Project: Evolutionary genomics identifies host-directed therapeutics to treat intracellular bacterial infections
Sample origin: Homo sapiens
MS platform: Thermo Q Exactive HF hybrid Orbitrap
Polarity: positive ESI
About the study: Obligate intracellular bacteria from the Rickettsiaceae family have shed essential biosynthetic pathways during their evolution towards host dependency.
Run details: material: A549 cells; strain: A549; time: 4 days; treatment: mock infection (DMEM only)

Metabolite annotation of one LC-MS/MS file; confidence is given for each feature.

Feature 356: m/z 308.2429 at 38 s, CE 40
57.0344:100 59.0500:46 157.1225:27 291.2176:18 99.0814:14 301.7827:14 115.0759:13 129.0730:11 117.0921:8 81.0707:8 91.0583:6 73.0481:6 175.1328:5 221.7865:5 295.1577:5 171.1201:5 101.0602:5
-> C15H34NO5+; most likely C15H30O5 as [M+NH4]+. No structure assigned.
Structure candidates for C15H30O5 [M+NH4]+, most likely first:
C=CCOCC(C)OCC(C)OCC(C)OCC(C)O 0.44
2-[2-[2-(2-prop-2-enoxypropoxy)propoxy]propoxy]propan-1-ol, C=CCOC(C)COC(C)COC(C)COC(C)CO 0.09
CC1COC(C)COC(C)COC(C)COC(C)CO1 (in silico) 0.03
something else 0.44
Peaks:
291.2176 C15H31O5+ loss of NH3
157.1225 C9H17O2+
117.0921 C6H13O2+
115.0759 C6H11O2+
101.0602 C5H9O2+
99.0814 C6H11O+
81.0707 C6H9+
59.0500 C3H7O+
57.0344 C3H5O+

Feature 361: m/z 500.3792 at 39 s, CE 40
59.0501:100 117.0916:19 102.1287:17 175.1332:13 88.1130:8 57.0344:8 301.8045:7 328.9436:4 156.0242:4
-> [M+NH4]+ of C24H50O9: PPG (8), CC(O)COC(C)COC(C)COC(C)COC(C)COC(C)COC(C)COC(C)CO.
Structure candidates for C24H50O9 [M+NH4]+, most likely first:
PPG (8), CC(O)COC(C)COC(C)COC(C)COC(C)COC(C)COC(C)COC(C)CO 0.91
something else 0.09
Peaks:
175.1332 C9H19O3+
117.0916 C6H13O2+
59.0501 C3H7O+
57.0344 C3H5O+

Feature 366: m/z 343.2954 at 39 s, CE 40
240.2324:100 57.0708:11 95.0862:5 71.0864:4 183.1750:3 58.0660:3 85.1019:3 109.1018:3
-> C19H38N2O3, seen as [M+H]+. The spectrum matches Lauramidopropyl betaine, C(CCCC)CCCCCCC(=O)NCCC[N+](C)(C)CC(=O)[O-] (MSI level 2). The spectrum does not place double bonds or branches.
Peaks:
183.1750 C12H23O+
109.1018 C8H13+
95.0862 C7H11+
85.1019 C6H13+
71.0864 C5H11+
58.0660 C3H8N+
57.0708 C4H9+

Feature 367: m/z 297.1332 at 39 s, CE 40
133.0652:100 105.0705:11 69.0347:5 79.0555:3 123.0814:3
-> Composition C15H21O6+; not identified further.
Peaks:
133.0652 C9H9O+
105.0705 C8H9+
69.0347 C4H5O+

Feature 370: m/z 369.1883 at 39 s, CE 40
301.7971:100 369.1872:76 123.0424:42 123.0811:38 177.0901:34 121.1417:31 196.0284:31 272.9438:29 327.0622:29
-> No confident match or formula.

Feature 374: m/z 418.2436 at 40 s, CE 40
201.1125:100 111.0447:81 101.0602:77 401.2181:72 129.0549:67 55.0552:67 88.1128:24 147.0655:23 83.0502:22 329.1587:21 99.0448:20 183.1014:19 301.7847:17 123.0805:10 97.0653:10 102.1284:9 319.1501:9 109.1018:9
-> Composition C20H36NO8+; not identified further.
Peaks:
401.2181 C20H33O8+ loss of NH3
201.1125 C10H17O4+
147.0655 C6H11O4+
129.0549 C6H9O3+
123.0805 C8H11O+
111.0447 C6H7O2+
109.1018 C8H13+
101.0602 C5H9O2+
99.0448 C5H7O2+
97.0653 C6H9O+
83.0502 C5H7O+
55.0552 C4H7+

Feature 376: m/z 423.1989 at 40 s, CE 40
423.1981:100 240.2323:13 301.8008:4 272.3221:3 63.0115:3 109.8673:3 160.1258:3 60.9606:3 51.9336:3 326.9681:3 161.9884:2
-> No confident match or formula.

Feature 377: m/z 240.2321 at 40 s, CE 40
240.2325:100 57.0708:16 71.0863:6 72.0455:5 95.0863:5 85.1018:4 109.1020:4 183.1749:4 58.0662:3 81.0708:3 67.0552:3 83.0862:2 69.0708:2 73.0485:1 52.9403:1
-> Composition C15H30NO+; not identified further.
Structure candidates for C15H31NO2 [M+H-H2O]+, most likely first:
Lauric isopropanolamide, CCCCCCCCCCCC(=O)NCC(C)O 0.15
N-(3-hydroxypropyl)dodecanamide, CCCCCCCCCCCC(=O)NCCCO 0.08
something else 0.77
Peaks:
240.2325 C15H30NO+ (precursor)
183.1749 C12H23O+ loss of C3H7N
109.1020 C8H13+
95.0863 C7H11+
85.1018 C6H13+
83.0862 C6H11+
81.0708 C6H9+
72.0455 C3H6NO+
71.0863 C5H11+
69.0708 C5H9+
67.0552 C5H7+
58.0662 C3H8N+
57.0708 C4H9+

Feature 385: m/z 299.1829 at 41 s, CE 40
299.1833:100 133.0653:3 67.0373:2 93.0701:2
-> C14H28NaO5+; most likely C14H28O5 as [M+Na]+. No structure assigned. Another ion of the same compound would help confirm this.
Peaks:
299.1833 C14H28NaO5+ (precursor)
133.0653 C9H9O+
93.0701 C7H9+

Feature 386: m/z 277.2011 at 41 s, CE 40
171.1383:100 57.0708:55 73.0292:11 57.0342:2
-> C14H29O5+; most likely C14H28O5 as [M+H]+. No structure assigned. Class: Fatty Acyls.
Peaks:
171.1383 C10H19O2+
73.0292 C3H5O2+
57.0708 C4H9+

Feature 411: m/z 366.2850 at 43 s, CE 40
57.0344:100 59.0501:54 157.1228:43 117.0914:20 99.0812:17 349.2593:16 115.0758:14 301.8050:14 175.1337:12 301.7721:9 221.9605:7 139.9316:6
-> C18H40NO6+; most likely C18H36O6 as [M+NH4]+. No structure assigned.
Structure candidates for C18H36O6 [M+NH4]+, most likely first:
C=CCOCC(C)OCC(C)OCC(C)OCC(C)OCC(C)O 0.38
C=CCOC(C)COC(C)COC(C)COC(C)COC(C)CO 0.17
CC1COC(C)COC(C)COC(C)COC(C)COC(C)CO1 0.16
something else 0.29
Peaks:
175.1337 C9H19O3+
157.1228 C9H17O2+
117.0914 C6H13O2+
115.0758 C6H11O2+
99.0812 C6H11O+
59.0501 C3H7O+
57.0344 C3H5O+

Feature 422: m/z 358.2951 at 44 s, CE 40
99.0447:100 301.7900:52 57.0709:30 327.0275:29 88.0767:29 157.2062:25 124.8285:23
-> Composition C20H40NO4+; not identified further.
Structure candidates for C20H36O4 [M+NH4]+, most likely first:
Bis(2-ethylhexyl), CCCCC(CC)COC(=O)C=CC(=O)OCC(CC)CCCC 0.15
something else 0.85
Peaks:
99.0447 C5H7O2+
88.0767 C4H10NO+
57.0709 C4H9+

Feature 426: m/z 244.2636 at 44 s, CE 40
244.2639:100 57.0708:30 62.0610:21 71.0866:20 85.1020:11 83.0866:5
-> C15H34NO+; most likely C15H33NO as [M+H]+. No structure assigned.
Structure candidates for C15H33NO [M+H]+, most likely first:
2-(tridecan-2-ylamino)ethanol, CCCCCCCCCCCC(C)NCCO 0.16
something else 0.84
Peaks:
244.2639 C15H34NO+ (precursor)
85.1020 C6H13+
83.0866 C6H11+
71.0866 C5H11+
62.0610 C2H8NO+
57.0708 C4H9+

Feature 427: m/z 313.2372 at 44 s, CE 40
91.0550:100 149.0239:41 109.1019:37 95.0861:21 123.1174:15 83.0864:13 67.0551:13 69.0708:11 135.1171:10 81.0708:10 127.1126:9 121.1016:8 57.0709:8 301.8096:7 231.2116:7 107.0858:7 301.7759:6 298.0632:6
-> Composition C18H33O4+; not identified further.
Peaks:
231.2116 C17H27+ loss of CH6O4
135.1171 C10H15+
127.1126 C8H15O+
123.1174 C9H15+
121.1016 C9H13+
109.1019 C8H13+
107.0858 C8H11+
95.0861 C7H11+
91.0550 C7H7+
83.0864 C6H11+
81.0708 C6H9+
69.0708 C5H9+
67.0551 C5H7+
57.0709 C4H9+

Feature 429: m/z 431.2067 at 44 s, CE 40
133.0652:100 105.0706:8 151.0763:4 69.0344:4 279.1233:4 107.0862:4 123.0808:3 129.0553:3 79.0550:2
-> C24H31O7+; most likely C24H30O7 as [M+H]+. No structure assigned.
Peaks:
151.0763 C9H11O2+
133.0652 C9H9O+
105.0706 C8H9+

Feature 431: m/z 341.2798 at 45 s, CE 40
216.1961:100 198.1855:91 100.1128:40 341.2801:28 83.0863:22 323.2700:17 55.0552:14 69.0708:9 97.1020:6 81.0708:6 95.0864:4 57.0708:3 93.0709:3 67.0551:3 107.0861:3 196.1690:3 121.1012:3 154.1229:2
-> Composition C19H37N2O3+; not identified further. Class: Fatty Acyls.
Peaks:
341.2801 C19H37N2O3+ (precursor)
216.1961 C12H26NO2+
198.1855 C12H24NO+
100.1128 C6H14N+
97.1020 C7H13+
95.0864 C7H11+
83.0863 C6H11+
81.0708 C6H9+
69.0708 C5H9+
55.0552 C4H7+

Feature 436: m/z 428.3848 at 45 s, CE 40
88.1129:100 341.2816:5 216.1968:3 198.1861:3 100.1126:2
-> C24H50N3O3+ fits the precursor and fragments; [M+H]+ of C24H49N3O3. Structure not assigned.
Peaks:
341.2816 C19H37N2O3+ loss of C5H13N
88.1129 C5H14N+

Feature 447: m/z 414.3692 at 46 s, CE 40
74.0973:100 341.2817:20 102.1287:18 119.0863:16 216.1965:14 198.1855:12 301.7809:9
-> Level 4: C23H47N3O3 | [M+H]+.
Peaks:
341.2817 C19H37N2O3+ loss of C4H11N
216.1965 C12H26NO2+
198.1855 C12H24NO+
119.0863 C9H11+
102.1287 C6H16N+
74.0973 C4H12N+

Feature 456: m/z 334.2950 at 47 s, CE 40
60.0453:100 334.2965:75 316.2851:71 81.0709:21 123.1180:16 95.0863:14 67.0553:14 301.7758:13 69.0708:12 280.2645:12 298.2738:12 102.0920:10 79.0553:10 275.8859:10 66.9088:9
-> C18H40NO4+; most likely C18H39NO4 as [M+H]+. No structure assigned.
Peaks:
334.2965 C18H40NO4+ (precursor)
280.2645 C18H34NO+ loss of 3 H2O
123.1180 C9H15+
102.0920 C5H12NO+
95.0863 C7H11+
81.0709 C6H9+
79.0553 C6H7+
69.0708 C5H9+
67.0553 C5H7+
60.0453 C2H6NO+

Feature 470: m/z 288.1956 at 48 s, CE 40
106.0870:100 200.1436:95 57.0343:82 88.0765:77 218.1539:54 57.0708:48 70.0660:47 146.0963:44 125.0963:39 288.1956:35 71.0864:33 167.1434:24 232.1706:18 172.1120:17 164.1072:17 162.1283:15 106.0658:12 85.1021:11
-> Composition C18H26NO2+; not identified further.
Peaks:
288.1956 C18H26NO2+ (precursor)
232.1706 C15H22NO+ loss of C3H4O
167.1434 C11H19O+
164.1072 C10H14NO+
162.1283 C11H16N+
125.0963 C8H13O+
106.0870 C4H12NO2+
106.0658 C7H8N+
88.0765 C4H10NO+
85.1021 C6H13+
71.0864 C5H11+
70.0660 C4H8N+
57.0708 C4H9+
57.0343 C3H5O+

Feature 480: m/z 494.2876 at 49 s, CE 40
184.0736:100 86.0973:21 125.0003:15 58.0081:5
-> Composition C23H45NO8P+; not identified further.
Peaks:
184.0736 C5H15NO4P+
125.0003 C2H6O4P+
86.0973 C5H12N+

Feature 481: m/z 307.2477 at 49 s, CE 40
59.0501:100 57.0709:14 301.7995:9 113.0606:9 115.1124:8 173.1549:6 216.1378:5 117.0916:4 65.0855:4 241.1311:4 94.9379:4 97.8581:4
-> C16H35O5+; most likely C16H34O5 as [M+H]+. No structure assigned.
Structure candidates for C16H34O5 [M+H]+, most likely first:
CCCCOCC(C)OCC(C)OCC(C)OCC(C)O 0.30
3-[3-[3-(3-butoxypropoxy)propoxy]propoxy]propan-1-ol, CCCCOCCCOCCCOCCCOCCCO 0.24
2-[2-[2-(2-butoxypropoxy)propoxy]propoxy]propan-1-ol, CCCCOC(C)COC(C)COC(C)COC(C)CO 0.05
something else 0.41
Peaks:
173.1549 C10H21O2+
117.0916 C6H13O2+
115.1124 C7H15O+
113.0606 C6H9O2+
59.0501 C3H7O+
57.0709 C4H9+

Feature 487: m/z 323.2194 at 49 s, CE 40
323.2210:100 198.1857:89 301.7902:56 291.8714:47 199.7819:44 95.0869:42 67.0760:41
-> No annotation.

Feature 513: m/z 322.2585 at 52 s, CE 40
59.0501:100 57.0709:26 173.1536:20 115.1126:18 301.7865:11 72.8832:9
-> C16H36NO5+; most likely C16H32O5 as [M+NH4]+. No structure assigned.
Peaks:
115.1126 C7H15O+
59.0501 C3H7O+
57.0709 C4H9+

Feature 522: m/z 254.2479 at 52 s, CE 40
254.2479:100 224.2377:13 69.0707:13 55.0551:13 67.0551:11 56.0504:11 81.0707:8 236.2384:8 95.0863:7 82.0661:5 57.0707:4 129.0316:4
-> Composition C16H32NO+; not identified further.
Peaks:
254.2479 C16H32NO+ (precursor)
236.2384 C16H30N+ loss of H2O
224.2377 C15H30N+ loss of CH2O
95.0863 C7H11+
82.0661 C5H8N+
81.0707 C6H9+
69.0707 C5H9+
67.0551 C5H7+
57.0707 C4H9+
56.0504 C3H6N+
55.0551 C4H7+

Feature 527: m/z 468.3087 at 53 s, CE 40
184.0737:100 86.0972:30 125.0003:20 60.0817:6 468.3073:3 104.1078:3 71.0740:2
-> [M+H]+ of LPC 14:0, C22H46NO7P (rule-based lipid annotation). Branching and the place of the chain on the backbone are not determined.
Peaks:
468.3073 C22H47NO7P+ (precursor)
184.0737 C5H15NO4P+
125.0003 C2H6O4P+
86.0972 C5H12N+
60.0817 C3H10N+

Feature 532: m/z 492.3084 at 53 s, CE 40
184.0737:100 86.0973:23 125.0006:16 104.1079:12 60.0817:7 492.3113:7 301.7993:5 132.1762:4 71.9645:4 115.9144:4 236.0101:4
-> Level 3: LPC 16:2 | C24H46NO7P | [M+H]+.
Peaks:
492.3113 C24H47NO7P+ (precursor)
184.0737 C5H15NO4P+
125.0006 C2H6O4P+
104.1079 C5H14NO+
86.0973 C5H12N+
60.0817 C3H10N+

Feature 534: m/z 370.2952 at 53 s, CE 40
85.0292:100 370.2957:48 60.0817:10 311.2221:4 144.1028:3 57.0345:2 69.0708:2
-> [M+H]+ of CAR 14:1, C21H39NO4 (rule-based lipid annotation).
Peaks:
370.2957 C21H40NO4+ (precursor)
85.0292 C4H5O2+
60.0817 C3H10N+

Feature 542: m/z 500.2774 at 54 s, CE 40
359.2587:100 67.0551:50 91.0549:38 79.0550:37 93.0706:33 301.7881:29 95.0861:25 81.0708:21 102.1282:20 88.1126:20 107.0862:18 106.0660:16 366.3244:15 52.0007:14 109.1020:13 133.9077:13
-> Fragments are those of a lysophosphatidylethanolamine. Mass fits LPE 20:5, C25H42NO7P, as [M+H]+. The chain is known only by its carbons and double bonds.
Peaks:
109.1020 C8H13+
107.0862 C8H11+
106.0660 C7H8N+
102.1282 C6H16N+
95.0861 C7H11+
93.0706 C7H9+
91.0549 C7H7+
88.1126 C5H14N+
81.0708 C6H9+
79.0550 C6H7+
67.0551 C5H7+
